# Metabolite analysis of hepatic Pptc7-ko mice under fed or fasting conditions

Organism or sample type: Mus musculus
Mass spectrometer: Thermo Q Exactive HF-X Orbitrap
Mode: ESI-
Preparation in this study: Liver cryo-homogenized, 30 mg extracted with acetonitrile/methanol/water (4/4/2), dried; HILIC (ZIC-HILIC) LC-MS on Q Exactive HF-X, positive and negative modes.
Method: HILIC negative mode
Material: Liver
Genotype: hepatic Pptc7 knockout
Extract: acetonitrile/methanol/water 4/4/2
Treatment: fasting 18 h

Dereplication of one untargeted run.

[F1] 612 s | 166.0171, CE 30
strong (>30%): 80.9641 [HO3S- (loss of C4H7NO)] 166.0171 [C4H8NO4S- precursor]
medium (5-30%): 79.9563 136.0064 [C3H6NO3S- (loss of CH2O)]
weak (<5%): 106.9798 108.9954 [C2H5O3S- (loss of C2H3NO)] 137.9857 [C2H4NO4S- (loss of C2H4)] 138.0220 [C3H8NO3S- (loss of CO)]
Result: Ion formula C4H8NO4S-; adduct and structure open.

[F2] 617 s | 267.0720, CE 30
strong (>30%): 267.0720 [C9H15O9- precursor]
medium (5-30%): 71.0127 [C3H3O2-] 75.0077 [C2H3O3-] 85.0284 [C4H5O2-] 99.0077 [C4H3O3-] 113.0234 [C5H5O3-]
weak (<5%): 57.0334 [C3H5O-] 59.0128 [C2H3O2-] 73.0283 [C3H5O2-] 87.0077 [C3H3O3-] 89.0233 [C3H5O3-] 91.0390 95.0126 117.0183 [C4H5O4-] 124.0062 129.0183 [C5H5O4-] 157.0133 175.0240 191.0556 207.0506 [C7H11O7- (loss of C2H4O2)] 249.0613 249.0854
Result: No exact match. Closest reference: Glucoheptonic acid, O=C(O)C(O)C(O)C(O)C(O)C(O)CO ([M-H]- 225.0616), shifted by +42.0106 (+C2H2O). So [M-H]- of C9H16O9. The scaffold is a hypothesis.

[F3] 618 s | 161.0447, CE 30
strong (>30%): 57.0334 [C3H5O-] 99.0441 [C5H7O2- (loss of CH2O3)] 101.0233 [C4H5O3- (loss of C2H4O2)] 161.0446 [C6H9O5- precursor]
medium (5-30%): 59.0127 [C2H3O2- acetate or sugar cross-ring ion]
Result: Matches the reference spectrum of Meglutol. Formula C6H10O5, ion [M-H]-, structure CC(O)(CC(=O)O)CC(=O)O.

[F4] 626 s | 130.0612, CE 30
strong (>30%): 88.0393 [C3H6NO2- (loss of CH2N2)]
weak (<5%): 61.9872 87.0441 128.0341
Result: Ion C4H8N3O2-, likely [M-H]- of C4H9N3O2; structure open.
Chance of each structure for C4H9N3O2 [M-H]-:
- 2-carbamimidamidopropanoic acid, CC(NC(=N)N)C(=O)O, p=0.10
- Creatine, CN(CC(=O)O)C(=N)N, p=0.08
- none of these, p=0.82

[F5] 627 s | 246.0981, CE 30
strong (>30%): 74.0236 [C2H4NO2-] 116.0343 [C4H6NO3-]
medium (5-30%): 127.0754 [C7H11O2-] 129.0547 [C6H9O3-] 228.0873 246.0980 [C10H16NO6- precursor]
weak (<5%): 109.0648 [C7H9O-] 153.0547 [C8H9O3- (loss of C2H7NO3)]
Result: Ion C10H16NO6-, likely [M-H]- of C10H17NO6; structure open. Class: Carboxylic acids and derivatives.
Chance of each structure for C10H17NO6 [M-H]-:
- O=C(O)CCCCC(O)CC(=O)NCC(=O)O (in silico), p=0.21
- none of these, p=0.79

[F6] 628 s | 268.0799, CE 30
strong (>30%): 87.0077 [C3H3O3-]
medium (5-30%): 75.0821 101.9485 113.0235 [C5H5O3-] 129.0184 [C5H5O4-] 152.0911 220.2464
Result: Ion C10H15NNaO6-, likely [M+Na-2H]- of C10H17NO6; structure open. This ion alone may not settle the call.

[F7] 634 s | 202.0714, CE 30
strong (>30%): 74.0236 [C2H4NO2- glycinate] 83.0492 [C5H7O-] 202.0715 [C8H12NO5- precursor]
medium (5-30%): 114.0914 [C6H12NO- (loss of C2O4)] 117.0183 127.0390 [C6H7O3- (loss of C2H5NO2)] 140.0708 [C7H10NO2- (loss of CH2O3)] 158.0814 [C7H12NO3- (loss of CO2)] 184.0608 [C8H10NO4- (loss of H2O)]
weak (<5%): 59.0128
Result: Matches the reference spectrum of Adipoylglycine. Formula C8H13NO5, ion [M-H]-, structure O=C(O)CCCCC(=O)NCC(=O)O.

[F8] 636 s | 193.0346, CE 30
strong (>30%): 59.0127 [C2H3O2-] 72.9920 [C2HO3-] 85.0284 [C4H5O2-] 101.0234 [C4H5O3- (loss of C2H4O4)] 103.0026 [C3H3O4- (loss of C3H6O3)] 113.0233 [C5H5O3- (loss of CH4O4)]
medium (5-30%): 71.0127 [C3H3O2-] 73.0284 [C3H5O2-] 89.0233 [C3H5O3-] 95.0128 [C5H3O2- (loss of CH6O5)] 131.0340 [C5H7O4- (loss of CH2O3)] 133.0132 [C4H5O5- (loss of C2H4O2)] 157.0133 [C6H5O5- (loss of 2 H2O)] 193.0347 [C6H9O7- precursor]
weak (<5%): 57.0334 83.0127 99.0078 163.0241 [C5H7O6- (loss of CH2O)] 174.9000 175.0239
Result: Ion formula C6H9O7-; adduct and structure open.

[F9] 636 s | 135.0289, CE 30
strong (>30%): 75.0078 [C2H3O3- (loss of C2H4O2)] 135.0290 [C4H7O5- precursor]
medium (5-30%): 59.0127 [C2H3O2- (loss of C2H4O3)] 72.9921 [C2HO3- (loss of C2H6O2)] 89.0234 [C3H5O3- (loss of CH2O2)] 117.0183 [C4H5O4- (loss of H2O)]
weak (<5%): 71.0128 [C3H3O2- (loss of CH2O2 + H2O)]
Result: Ion formula C4H7O5-; adduct and structure open.

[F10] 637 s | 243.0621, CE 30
strong (>30%): 61.9873 96.0080 [C4H2NO2-] 114.0551 [C5H8NO2-] 115.0027 [C4H3O4-] 115.9196 127.0503 [C5H7N2O2-] 128.0344 [C5H6NO3-] 225.0508 [C9H9N2O5- (loss of H2O)] 243.0614 [C9H11N2O6- precursor]
medium (5-30%): 71.0127 [C3H3O2-] 73.0285 [C3H5O2-] 74.0237 [C2H4NO2-] 84.0444 [C4H6NO-] 99.9248 100.9327 115.0866 116.9275 155.0814 [C7H11N2O2- (loss of C2O4)] 180.9594 199.0720 [C8H11N2O4- (loss of CO2)] 225.0067 228.9898
Result: Ion formula C9H11N2O6-; adduct and structure open.

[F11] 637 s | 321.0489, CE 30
strong (>30%): 78.9580 [O3P- metaphosphate] 125.0347 [C5H5N2O2-] 195.0058 [C5H8O6P-] 321.0487 [C10H14N2O8P- precursor]
medium (5-30%): 96.9686 [H2O4P- dihydrogen phosphate] 176.9951 [C5H6O5P-]
weak (<5%): 147.0290
Result: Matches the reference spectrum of Thymidine 5'-monophosphate. Formula C10H15N2O8P, ion [M-H]-, structure Oc1nc(=O)n(C2CC(O)C(COP(=O)(O)O)O2)cc1C.

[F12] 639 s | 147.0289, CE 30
strong (>30%): 129.0184 [C5H5O4- (loss of H2O)]
medium (5-30%): 57.0335 [C3H5O- (loss of C2H2O4)] 85.0285 [C4H5O2- (loss of CH2O3)] 101.0234 [C4H5O3- (loss of CH2O2)] 103.0391 [C4H7O3- (loss of CO2)] 147.0290 [C5H7O5- precursor]
Result: Ion formula C5H7O5-; adduct and structure open.
